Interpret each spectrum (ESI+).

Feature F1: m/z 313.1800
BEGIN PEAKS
81.070(5%) [C6H9+]
95.086(8%) [C7H11+]
107.086(5%) [C8H11+]
109.101(9%) [C8H13+]
145.065(6%) [C10H9O+]
147.081(8%) [C10H11O+]
147.117(4%) [C11H15+]
169.101(5%) [C13H13+]
173.097(13%) [C12H13O+]
187.112(14%) [C13H15O+]
193.123(5%) [C12H17O2+]
197.097(5%) [C14H13O+]
199.113(5%) [C14H15O+]
209.133(12%) [C16H17+]
211.112(42%) [C15H15O+]
212.116(7%)
225.128(5%) [C16H17O+ loss of C4H8O2]
249.164(11%) [C19H21+ loss of CH2O2 + H2O]
267.175(100%) [C19H23O+ loss of CH2O2]
268.178(23%)
269.191(10%) [C19H25O+ loss of CO2]
313.180(12%) [C20H25O3+ precursor]
END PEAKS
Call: Ion formula C20H25O3+; adduct and structure open. Estimated probability 1.00. RT = 3.4 min

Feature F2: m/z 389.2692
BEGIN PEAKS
81.070(19%)
93.070(14%)
95.086(29%) [C7H11+]
107.086(19%) [C8H11+]
109.101(12%)
119.086(14%) [C9H11+]
121.102(13%) [C9H13+]
133.102(16%) [C10H13+]
135.117(13%) [C10H15+]
145.102(20%) [C11H13+]
147.117(15%) [C11H15+]
157.101(21%) [C12H13+]
159.117(25%) [C12H15+]
175.112(13%) [C12H15O+]
197.133(14%) [C15H17+]
211.149(16%) [C16H19+]
335.237(36%) [C24H31O+ loss of 3 H2O]
353.248(100%) [C24H33O2+ loss of 2 H2O]
354.251(29%)
371.258(93%) [C24H35O3+ loss of H2O]
372.262(27%)
389.269(16%) [C24H37O4+ precursor]
END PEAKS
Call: Neutral formula C24H40O6 ([M+H-2H2O]+); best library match 3alpha,6beta,7beta,12alpha-Tetrahydroxy-5beta-cholan-24-oic Acid, SMILES CC(CCC(=O)O)C1CCC2C3C(O)C(O)C4CC(O)CCC4(C)C3CC(O)C12C. RT = 3.6 min

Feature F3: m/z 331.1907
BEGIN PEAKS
75.044(6%) [C3H7O2+]
81.070(6%) [C6H9+]
95.086(7%) [C7H11+]
155.086(5%) [C12H11+]
169.101(4%) [C13H13+]
173.097(10%) [C12H13O+]
187.112(9%) [C13H15O+]
197.097(5%) [C14H13O+]
199.112(4%) [C14H15O+]
209.133(15%) [C16H17+]
211.112(53%) [C15H15O+]
211.149(7%) [C16H19+]
212.116(9%)
225.128(6%) [C16H17O+]
249.164(11%) [C19H21+ loss of CH6O4]
254.167(4%)
267.175(100%) [C19H23O+ loss of CH2O2 + H2O]
268.178(24%)
285.185(40%) [C19H25O2+ loss of CH2O2]
286.188(10%)
313.180(8%) [C20H25O3+ loss of H2O]
331.191(11%) [C20H27O4+ precursor]
END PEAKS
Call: Ion formula C20H27O4+; adduct and structure open. Estimated probability 1.00. RT = 3.4 min

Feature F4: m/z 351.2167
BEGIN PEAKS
93.070(29%) [C7H9+]
95.086(47%) [C7H11+]
107.086(35%) [C8H11+]
109.102(45%) [C8H13+]
121.102(30%) [C9H13+]
133.102(30%) [C10H13+]
145.102(31%) [C11H13+]
147.117(33%) [C11H15+]
157.101(32%) [C12H13+]
211.149(63%)
251.180(28%) [C19H23+]
253.196(32%) [C19H25+ loss of CH6O5]
257.190(54%) [C18H25O+ loss of C2H6O4]
269.191(71%) [C19H25O+ loss of CH6O4]
271.206(31%) [C19H27O+ loss of CH4O4]
287.201(79%) [C19H27O2+ loss of CH2O2 + H2O]
289.217(52%) [C19H29O2+ loss of CH2O3]
303.196(95%) [C19H27O3+ loss of CH4O2]
305.212(86%) [C19H29O3+ loss of CH2O2]
315.196(39%) [C20H27O3+ loss of 2 H2O]
333.207(100%) [C20H29O4+ loss of H2O]
351.216(88%) [C20H31O5+ precursor]
END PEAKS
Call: Ion formula C20H31O5+; adduct and structure open. Estimated probability 1.00. RT = 3.4 min

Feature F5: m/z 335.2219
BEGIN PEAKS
81.070(19%) [C6H9+]
93.070(20%) [C7H9+]
95.086(18%) [C7H11+]
99.081(19%) [C6H11O+]
107.086(14%) [C8H11+]
131.086(14%) [C10H11+]
133.102(20%) [C10H13+]
145.102(13%) [C11H13+]
147.117(15%) [C11H15+]
159.117(14%) [C12H15+]
173.133(17%) [C13H17+]
185.133(91%) [C14H17+]
186.137(14%)
197.133(34%)
231.138(18%) [C15H19O2+]
243.138(20%)
253.195(37%) [C19H25+ loss of CH6O4]
271.206(100%) [C19H27O+ loss of CH2O2 + H2O]
272.209(22%)
283.170(31%) [C19H23O2+ loss of CH8O2]
289.217(27%) [C19H29O2+ loss of CH2O2]
299.201(14%) [C20H27O2+ loss of 2 H2O]
END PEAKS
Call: Ion formula C20H31O4+; adduct and structure open. Estimated probability 1.00. RT = 3.7 min

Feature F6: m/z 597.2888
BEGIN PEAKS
81.070(5%) [C6H9+]
95.086(5%) [C7H11+]
107.086(5%) [C8H11+]
121.102(5%) [C9H13+]
126.022(59%) [C2H8NO3S+]
133.102(5%) [C10H13+]
135.117(6%) [C10H15+]
147.117(7%) [C11H15+]
149.133(8%) [C11H17+]
159.117(5%) [C12H15+]
161.133(9%) [C12H17+]
175.149(10%) [C13H19+]
189.164(7%) [C14H21+]
201.165(18%) [C15H21+]
208.064(16%) [C7H14NO4S+]
215.180(14%) [C16H23+]
321.258(9%)
339.269(15%) [C24H35O+]
464.284(100%)
465.287(33%)
466.283(4%) [C22H44NO7S+]
482.295(6%)
END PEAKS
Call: [M+NH4]+ of C26H45NO9S2: Taurochenodeoxycholic acid 3-sulfate, CC(CCC(=O)NCCS(=O)(=O)O)C1CCC2C3C(O)CC4CC(OS(=O)(=O)O)CCC4(C)C3CCC12C, or an isomer much like it. Likely class: Steroids and steroid derivatives. Estimated probability 0.91. RT = 3.4 min.
Ranked candidates for C26H45NO9S2 [M+NH4]+: 0.38 Taurochenodeoxycholic acid 3-sulfate, CC(CCC(=O)NCCS(=O)(=O)O)C1CCC2C3C(O)CC4CC(OS(=O)(=O)O)CCC4(C)C3CCC12C | 0.12 Taurochenodeoxycholic acid 7-sulfate, CC(CCC(=O)NCCS(=O)(=O)O)C1CCC2C3C(OS(=O)(=O)O)CC4CC(O)CCC4(C)C3CCC12C | 0.09 taurodeoxycholic acid 3-sulfate, CC(CCC(=O)NCCS(=O)(=O)O)C1CCC2C3CCC4CC(OS(=O)(=O)O)CCC4(C)C3CC(O)C12C | 0.41 other

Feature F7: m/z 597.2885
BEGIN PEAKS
95.086(4%) [C7H11+]
107.086(6%) [C8H11+]
121.102(5%) [C9H13+]
126.022(54%) [C2H8NO3S+]
135.117(6%) [C10H15+]
147.117(7%) [C11H15+]
149.133(9%) [C11H17+]
159.117(4%) [C12H15+]
161.133(9%) [C12H17+]
175.149(9%) [C13H19+]
177.128(5%) [C12H17O+]
189.164(7%) [C14H21+]
201.165(18%) [C15H21+]
208.064(16%) [C7H14NO4S+]
215.180(13%) [C16H23+]
321.258(7%)
339.269(15%) [C24H35O+]
340.272(4%)
464.283(100%)
465.287(33%)
466.284(5%) [C22H44NO7S+]
482.295(7%)
END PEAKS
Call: [M+NH4]+ of C26H45NO9S2: Taurochenodeoxycholic acid 3-sulfate, CC(CCC(=O)NCCS(=O)(=O)O)C1CCC2C3C(O)CC4CC(OS(=O)(=O)O)CCC4(C)C3CCC12C, or an isomer much like it. Estimated probability 0.91. RT = 3.6 min.
Ranked candidates for C26H45NO9S2 [M+NH4]+: 0.38 Taurochenodeoxycholic acid 3-sulfate, CC(CCC(=O)NCCS(=O)(=O)O)C1CCC2C3C(O)CC4CC(OS(=O)(=O)O)CCC4(C)C3CCC12C | 0.12 Taurochenodeoxycholic acid 7-sulfate, CC(CCC(=O)NCCS(=O)(=O)O)C1CCC2C3C(OS(=O)(=O)O)CC4CC(O)CCC4(C)C3CCC12C | 0.09 taurodeoxycholic acid 3-sulfate, CC(CCC(=O)NCCS(=O)(=O)O)C1CCC2C3CCC4CC(OS(=O)(=O)O)CCC4(C)C3CC(O)C12C | 0.41 other

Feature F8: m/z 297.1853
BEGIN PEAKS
111.044(9%) [C6H7O2+]
113.060(6%) [C6H9O2+]
125.060(4%) [C7H9O2+]
131.086(5%) [C10H11+]
143.086(5%) [C11H11+]
147.117(6%) [C11H15+]
167.086(9%) [C13H11+]
169.101(4%) [C13H13+]
173.133(17%) [C13H17+]
181.102(8%) [C14H13+]
187.149(5%) [C14H19+]
195.118(5%) [C15H15+]
197.133(6%) [C15H17+]
209.133(100%) [C16H17+ loss of C4H8O2]
210.136(18%)
211.149(4%) [C16H19+ loss of C4H6O2]
237.128(7%) [C17H17O+ loss of C3H8O]
251.180(67%) [C19H23+ loss of CH2O2]
252.183(14%)
297.185(46%) [C20H25O2+ precursor]
END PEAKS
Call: Ion formula C20H25O2+; adduct and structure open. Estimated probability 1.00. RT = 3.5 min

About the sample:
Sample origin: Mus musculus
MS platform: Q Exactive
Run details: material: feces
Data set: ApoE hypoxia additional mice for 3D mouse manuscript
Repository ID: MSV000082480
